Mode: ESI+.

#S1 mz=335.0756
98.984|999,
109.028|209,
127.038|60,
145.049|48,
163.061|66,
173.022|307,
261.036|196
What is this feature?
C9H20O11P+; most likely C9H19O11P as [M+H]+. No structure assigned. Likely class: Glycerophospholipids. It comes off at 3.0 min.
Ranked candidates for C9H19O11P [M+H]+: Glycerylphosphoinositol, O=P(O)(OCC(O)CO)OC1C(O)C(O)C(O)C(O)C1O 39% | O=P(O)(OCC(O)CO)OC1OC(CO)C(O)C(O)C1O 4% | O=P(O)(OC(CO)CO)OC1C(O)C(O)C(O)C(O)C1O (in silico) 3% | not listed 54%
Fragment ions: m/z 98.984 H4O4P+ | m/z 109.028 C6H5O2+ | m/z 127.038 C6H7O3+ | m/z 145.049 C6H9O4+ | m/z 163.061 C6H11O5+ | m/z 173.022 C3H10O6P+

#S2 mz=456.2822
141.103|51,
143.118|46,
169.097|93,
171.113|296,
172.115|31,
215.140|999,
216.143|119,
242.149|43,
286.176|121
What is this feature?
C21H38N5O6+; most likely C21H37N5O6 as [M+H]+. No structure assigned. It comes off at 5.8 min.
Fragment ions: m/z 141.103 C7H13N2O+ | m/z 143.118 C7H15N2O+ | m/z 169.097 C8H13N2O2+ | m/z 171.113 C8H15N2O2+ | m/z 215.140 C10H19N2O3+ | m/z 286.176 C13H24N3O4+

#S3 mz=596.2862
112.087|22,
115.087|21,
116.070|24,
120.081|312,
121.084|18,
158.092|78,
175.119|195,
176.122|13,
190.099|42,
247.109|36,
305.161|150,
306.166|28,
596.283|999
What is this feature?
The ion is C29H38N7O7+. It comes off at 8.7 min.
Fragment ions: m/z 112.087 C5H10N3+ | m/z 115.087 C5H11N2O+ | m/z 116.070 C5H10NO2+ | m/z 120.081 C8H10N+ | m/z 158.092 C6H12N3O2+ | m/z 175.119 C6H15N4O2+ | m/z 190.099 C10H12N3O+ | m/z 247.109 C13H15N2O3+ | m/z 596.283 C29H38N7O7+ precursor

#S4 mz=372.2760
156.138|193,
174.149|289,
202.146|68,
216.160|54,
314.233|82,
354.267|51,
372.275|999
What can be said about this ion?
Formula C20H37NO5 ([M+H]+), rings plus double bonds: 3. No structure assigned. It comes off at 10.1 min.
Fragment ions: m/z 156.138 C9H18NO+ | m/z 174.149 C9H20NO2+ | m/z 216.160 C11H22NO3+ | m/z 314.233 C17H32NO4+ | m/z 372.275 C20H38NO5+ precursor

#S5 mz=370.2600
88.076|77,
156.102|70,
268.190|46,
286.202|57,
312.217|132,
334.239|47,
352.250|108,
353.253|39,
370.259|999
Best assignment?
Tentative composition C20H36NO5+. It comes off at 10.8 min.
Fragment ions: m/z 88.076 C4H10NO+ | m/z 156.102 C8H14NO2+ | m/z 268.190 C15H26NO3+ | m/z 286.202 C15H28NO4+ | m/z 312.217 C17H30NO4+ | m/z 334.239 C20H32NO3+ | m/z 352.250 C20H34NO4+ | m/z 370.259 C20H36NO5+ precursor

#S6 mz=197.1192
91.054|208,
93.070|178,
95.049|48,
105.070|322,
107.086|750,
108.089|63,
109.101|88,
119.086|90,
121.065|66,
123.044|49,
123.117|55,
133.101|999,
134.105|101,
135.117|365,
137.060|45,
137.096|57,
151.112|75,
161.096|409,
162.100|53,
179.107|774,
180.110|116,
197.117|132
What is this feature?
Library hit: Loliolide; C11H16O3; [M+H]+; CC1(C)CC(O)CC2(C)OC(=O)C=C12. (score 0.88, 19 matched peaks). It comes off at 11.8 min.
Fragment ions: m/z 91.054 C7H7+ | m/z 93.070 C7H9+ | m/z 95.049 C6H7O+ | m/z 105.070 C8H9+ | m/z 107.086 C8H11+ | m/z 109.101 C8H13+ | m/z 119.086 C9H11+ | m/z 121.065 C8H9O+ | m/z 123.044 C7H7O2+ | m/z 123.117 C9H15+ | m/z 133.101 C10H13+ | m/z 135.117 C10H15+ | m/z 137.060 C8H9O2+ | m/z 137.096 C9H13O+ | m/z 151.112 C10H15O+ | m/z 161.096 C11H13O+ | m/z 179.107 C11H15O2+ | m/z 197.117 C11H17O3+ precursor

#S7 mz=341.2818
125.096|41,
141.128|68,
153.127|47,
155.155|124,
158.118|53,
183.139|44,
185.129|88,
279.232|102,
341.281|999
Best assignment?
The ion is C19H37N2O3+. It comes off at 16.6 min.
Fragment ions: m/z 125.096 C8H13O+ | m/z 141.128 C9H17O+ | m/z 153.127 C10H17O+ | m/z 155.155 C9H19N2+ | m/z 158.118 C8H16NO2+ | m/z 183.139 C11H19O2+ | m/z 185.129 C9H17N2O2+ | m/z 279.232 C18H31O2+ | m/z 341.281 C19H37N2O3+ precursor

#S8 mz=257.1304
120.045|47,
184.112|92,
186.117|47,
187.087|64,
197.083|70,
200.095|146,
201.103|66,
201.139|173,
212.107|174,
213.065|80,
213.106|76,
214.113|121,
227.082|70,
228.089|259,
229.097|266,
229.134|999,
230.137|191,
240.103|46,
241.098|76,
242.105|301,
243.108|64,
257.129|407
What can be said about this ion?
The ion is C15H17N2O2+. It comes off at 17.1 min.
Fragment ions: m/z 120.045 C7H6NO+ | m/z 184.112 C13H14N+ | m/z 187.087 C11H11N2O+ | m/z 200.095 C12H12N2O+• | m/z 201.103 C12H13N2O+ | m/z 201.139 C13H17N2+ | m/z 212.107 C14H14NO+ | m/z 213.065 C12H9N2O2+ | m/z 227.082 C13H11N2O2+ | m/z 228.089 C13H12N2O2+• | m/z 229.097 C13H13N2O2+ | m/z 229.134 C14H17N2O+ | m/z 240.103 C15H14NO2+ | m/z 241.098 C14H13N2O2+ | m/z 242.105 C14H14N2O2+• | m/z 257.129 C15H17N2O2+ precursor

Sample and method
Source given for the study: freshwater phytoplankton environmental sample
MS platform: impact
Extract: 75% methanol in water
Method: C18 reversed-phase, ESI positive, Bruker Impact HD QTOF
Material: plankton net biomass from pond surface water
Setting: eutrophic fishpond
Study: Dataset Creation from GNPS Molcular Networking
